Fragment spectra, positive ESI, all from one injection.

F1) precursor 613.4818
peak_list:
- [613.481, 100, "C39H65O5+ precursor"]
- [335.257, 26, "C21H35O3+"]
- [95.086, 22, "C7H11+"]
- [81.070, 18, "C6H9+"]
- [109.101, 18, "C8H13+"]
- [261.221, 16, "C18H29O+"]
- [121.101, 15, "C9H13+"]
- [259.205, 15, "C18H27O+"]
- [337.273, 14, "C21H37O3+"]
- [135.116, 13, "C10H15+"]
- [595.470, 12, "C39H63O4+ (H2O lost)"]
- [67.055, 11, "C5H7+"]
- [149.132, 11, "C11H17+"]
- [123.117, 10, "C9H15+"]
- [161.132, 10, "C12H17+"]
- [521.435, 9, "C36H57O2+ (C3H8O3 lost)"]
- [147.116, 9, "C11H15+"]
- [173.132, 9, "C13H17+"]
The ion is C39H65O5+. Class: Glycerolipids. tR 8.3 min.

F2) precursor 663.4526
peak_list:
- [495.265, 100, "C30H40O4P+"]
- [551.327, 62, "C34H48O4P+"]
- [607.390, 33, "C38H56O4P+ (C4H8 lost)"]
- [439.203, 25, "C26H32O4P+"]
- [663.451, 7, "C42H64O4P+ precursor"]
- [383.141, 4, "C22H24O4P+"]
- [57.071, 3]
Neutral formula C42H63O4P ([M+H]+); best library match Tris(2,4-di-tert-butylphenyl)phosphate, SMILES C(C)(C)(C)c1cc(C(C)(C)C)ccc1OP(=O)(Oc1ccc(C(C)(C)C)cc1C(C)(C)C)Oc1ccc(C(C)(C)C)cc1C(C)(C)C. (Organic acids and derivatives > Organic phosphoric acids and derivatives). tR 8.3 min.

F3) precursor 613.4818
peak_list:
- [613.482, 100, "C39H65O5+ precursor"]
- [335.257, 22, "C21H35O3+"]
- [95.086, 17, "C7H11+"]
- [261.221, 17, "C18H29O+"]
- [81.070, 16, "C6H9+"]
- [109.101, 16, "C8H13+"]
- [337.273, 14, "C21H37O3+"]
- [595.471, 14, "C39H63O4+ (H2O lost)"]
- [121.101, 12, "C9H13+"]
- [67.055, 11, "C5H7+"]
- [135.117, 11, "C10H15+"]
- [161.132, 10, "C12H17+"]
- [259.205, 10, "C18H27O+"]
- [123.117, 10, "C9H15+"]
- [173.133, 9, "C13H17+"]
- [147.116, 9, "C11H15+"]
- [333.243, 9, "C21H33O3+"]
- [521.437, 8, "C36H57O2+ (C3H8O3 lost)"]
The ion is C39H65O5+. Class: Glycerolipids. tR 8.3 min.

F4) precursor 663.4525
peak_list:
- [495.265, 100, "C30H40O4P+"]
- [551.328, 64, "C34H48O4P+"]
- [607.390, 33, "C38H56O4P+ (C4H8 lost)"]
- [439.203, 25, "C26H32O4P+"]
- [663.453, 8, "C42H64O4P+ precursor"]
- [383.139, 5]
- [57.071, 3]
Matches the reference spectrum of Tris(2,4-di-tert-butylphenyl)phosphate. Formula C42H63O4P, ion [M+H]+, structure CC(C)(C)c1ccc(OP(=O)(Oc2ccc(C(C)(C)C)cc2C(C)(C)C)Oc2ccc(C(C)(C)C)cc2C(C)(C)C)c(C(C)(C)C)c1. Belongs to Organic acids and derivatives > Organic phosphoric acids and derivatives. tR 8.3 min.

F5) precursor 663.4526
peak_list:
- [495.265, 100, "C30H40O4P+"]
- [551.328, 65, "C34H48O4P+"]
- [607.390, 33, "C38H56O4P+ (C4H8 lost)"]
- [439.203, 25, "C26H32O4P+"]
- [663.454, 8, "C42H64O4P+ precursor"]
- [383.140, 4, "C22H24O4P+"]
- [57.071, 2]
[M+H]+ of Tris(2,4-di-tert-butylphenyl)phosphate (C42H63O4P); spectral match. CC(C)(C)c1ccc(OP(=O)(Oc2ccc(C(C)(C)C)cc2C(C)(C)C)Oc2ccc(C(C)(C)C)cc2C(C)(C)C)c(C(C)(C)C)c1. (Organic phosphoric acids and derivatives). tR 8.3 min.

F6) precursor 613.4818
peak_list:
- [613.481, 100, "C39H65O5+ precursor"]
- [335.257, 23, "C21H35O3+"]
- [261.221, 19, "C18H29O+"]
- [95.086, 18, "C7H11+"]
- [81.070, 17, "C6H9+"]
- [109.101, 16, "C8H13+"]
- [337.273, 14, "C21H37O3+"]
- [595.471, 13, "C39H63O4+ (H2O lost)"]
- [259.205, 13, "C18H27O+"]
- [121.101, 12, "C9H13+"]
- [135.117, 11, "C10H15+"]
- [67.055, 10, "C5H7+"]
- [147.117, 10, "C11H15+"]
- [521.435, 9, "C36H57O2+ (C3H8O3 lost)"]
- [173.132, 9, "C13H17+"]
- [123.117, 8, "C9H15+"]
- [161.132, 8, "C12H17+"]
- [149.133, 8, "C11H17+"]
The ion is C39H65O5+. Class: Glycerolipids. tR 8.3 min.

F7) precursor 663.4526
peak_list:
- [495.265, 100, "C30H40O4P+"]
- [551.327, 62, "C34H48O4P+"]
- [607.390, 30, "C38H56O4P+ (C4H8 lost)"]
- [439.203, 25, "C26H32O4P+"]
- [663.453, 7, "C42H64O4P+ precursor"]
- [383.140, 5, "C22H24O4P+"]
- [57.071, 3]
Neutral formula C42H63O4P ([M+H]+); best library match Tris(2,4-di-tert-butylphenyl)phosphate, SMILES CC(C)(C)c1ccc(OP(=O)(Oc2ccc(C(C)(C)C)cc2C(C)(C)C)Oc2ccc(C(C)(C)C)cc2C(C)(C)C)c(C(C)(C)C)c1. Belongs to Organic phosphoric acids and derivatives. tR 8.3 min.

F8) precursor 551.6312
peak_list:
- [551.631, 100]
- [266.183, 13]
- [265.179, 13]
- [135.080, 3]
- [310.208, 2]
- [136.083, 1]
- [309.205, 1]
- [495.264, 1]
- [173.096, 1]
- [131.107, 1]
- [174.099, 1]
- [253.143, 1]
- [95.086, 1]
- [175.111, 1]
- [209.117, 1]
Not annotated. tR 8.3 min.

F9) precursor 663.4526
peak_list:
- [495.265, 100, "C30H40O4P+"]
- [551.327, 63, "C34H48O4P+"]
- [607.390, 32, "C38H56O4P+ (C4H8 lost)"]
- [439.203, 28, "C26H32O4P+"]
- [663.452, 7, "C42H64O4P+ precursor"]
- [383.140, 4, "C22H24O4P+"]
- [57.071, 3]
Level 2: Tris(2,4-di-tert-butylphenyl)phosphate | C42H63O4P | [M+H]+ | C(C)(C)(C)c1ccc(OP(=O)(Oc2ccc(C(C)(C)C)cc2C(C)(C)C)Oc2ccc(C(C)(C)C)cc2C(C)(C)C)c(C(C)(C)C)c1. Class: Organic phosphoric acids and derivatives. tR 8.4 min.

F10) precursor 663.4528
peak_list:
- [495.265, 100, "C30H40O4P+"]
- [551.327, 64, "C34H48O4P+"]
- [607.390, 33, "C38H56O4P+ (C4H8 lost)"]
- [439.202, 25, "C26H32O4P+"]
- [663.453, 9, "C42H64O4P+ precursor"]
- [383.139, 5, "C22H24O4P+"]
- [57.071, 3]
Putatively Tris(2,4-di-tert-butylphenyl)phosphate (C42H63O4P, [M+H]+): CC(C)(C)c1ccc(OP(=O)(Oc2ccc(C(C)(C)C)cc2C(C)(C)C)Oc2ccc(C(C)(C)C)cc2C(C)(C)C)c(C(C)(C)C)c1. (Organic phosphoric acids and derivatives). tR 8.4 min.

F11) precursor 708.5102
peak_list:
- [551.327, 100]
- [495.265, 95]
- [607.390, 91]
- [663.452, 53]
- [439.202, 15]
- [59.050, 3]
No annotation. tR 8.4 min.

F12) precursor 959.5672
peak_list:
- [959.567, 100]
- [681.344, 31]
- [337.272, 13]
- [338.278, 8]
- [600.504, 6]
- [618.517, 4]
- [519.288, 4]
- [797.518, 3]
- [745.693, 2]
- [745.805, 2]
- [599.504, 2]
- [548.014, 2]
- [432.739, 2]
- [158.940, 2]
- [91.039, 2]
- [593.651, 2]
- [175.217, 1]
No confident match or formula. tR 8.4 min.

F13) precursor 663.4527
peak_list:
- [495.265, 100, "C30H40O4P+"]
- [551.328, 62, "C34H48O4P+"]
- [607.390, 32, "C38H56O4P+ (C4H8 lost)"]
- [439.203, 25, "C26H32O4P+"]
- [663.453, 8, "C42H64O4P+ precursor"]
- [383.140, 4, "C22H24O4P+"]
- [57.071, 3]
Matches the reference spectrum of Tris(2,4-di-tert-butylphenyl)phosphate. Formula C42H63O4P, ion [M+H]+, structure CC(C)(C)c1ccc(OP(=O)(Oc2ccc(C(C)(C)C)cc2C(C)(C)C)Oc2ccc(C(C)(C)C)cc2C(C)(C)C)c(C(C)(C)C)c1. (Organic phosphoric acids and derivatives) Possibly an in-source product of F11. tR 8.4 min.

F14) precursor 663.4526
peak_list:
- [495.265, 100, "C30H40O4P+"]
- [551.327, 62, "C34H48O4P+"]
- [607.390, 33, "C38H56O4P+ (C4H8 lost)"]
- [439.202, 25, "C26H32O4P+"]
- [663.452, 8, "C42H64O4P+ precursor"]
- [383.139, 4, "C22H24O4P+"]
- [57.071, 4]
Level 2: Tris(2,4-di-tert-butylphenyl)phosphate | C42H63O4P | [M+H]+ | CC(C)(C)c1cc(C(C)(C)C)ccc1OP(=O)(Oc1ccc(C(C)(C)C)cc1C(C)(C)C)Oc1ccc(C(C)(C)C)cc1C(C)(C)C. Belongs to Organic acids and derivatives > Organic phosphoric acids and derivatives. May be an in-source fragment of F11. tR 8.4 min.

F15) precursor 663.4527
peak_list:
- [495.265, 100, "C30H40O4P+"]
- [551.328, 62, "C34H48O4P+"]
- [607.390, 33, "C38H56O4P+ (C4H8 lost)"]
- [439.202, 25, "C26H32O4P+"]
- [663.452, 8, "C42H64O4P+ precursor"]
- [383.141, 3, "C22H24O4P+"]
- [57.071, 3]
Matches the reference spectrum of Tris(2,4-di-tert-butylphenyl)phosphate. Formula C42H63O4P, ion [M+H]+, structure CC(C)(C)c1ccc(OP(=O)(Oc2ccc(C(C)(C)C)cc2C(C)(C)C)Oc2ccc(C(C)(C)C)cc2C(C)(C)C)c(C(C)(C)C)c1. Compound class: Organic acids and derivatives / Organic phosphoric acids and derivatives. May be an in-source fragment of F11. tR 8.4 min.

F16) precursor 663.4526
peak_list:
- [495.265, 100, "C30H40O4P+"]
- [551.327, 65, "C34H48O4P+"]
- [607.389, 34, "C38H56O4P+ (C4H8 lost)"]
- [439.203, 23, "C26H32O4P+"]
- [383.138, 7]
- [663.453, 7, "C42H64O4P+ precursor"]
- [57.070, 4]
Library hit: Tris(2,4-di-tert-butylphenyl)phosphate; C42H63O4P; [M+H]+; CC(C)(C)c1ccc(OP(=O)(Oc2ccc(C(C)(C)C)cc2C(C)(C)C)Oc2ccc(C(C)(C)C)cc2C(C)(C)C)c(C(C)(C)C)c1. Class: Organic phosphoric acids and derivatives. tR 8.5 min.

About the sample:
Sample origin: Saxifraga stolonifera
MS platform: Orbitrap Fusion
Study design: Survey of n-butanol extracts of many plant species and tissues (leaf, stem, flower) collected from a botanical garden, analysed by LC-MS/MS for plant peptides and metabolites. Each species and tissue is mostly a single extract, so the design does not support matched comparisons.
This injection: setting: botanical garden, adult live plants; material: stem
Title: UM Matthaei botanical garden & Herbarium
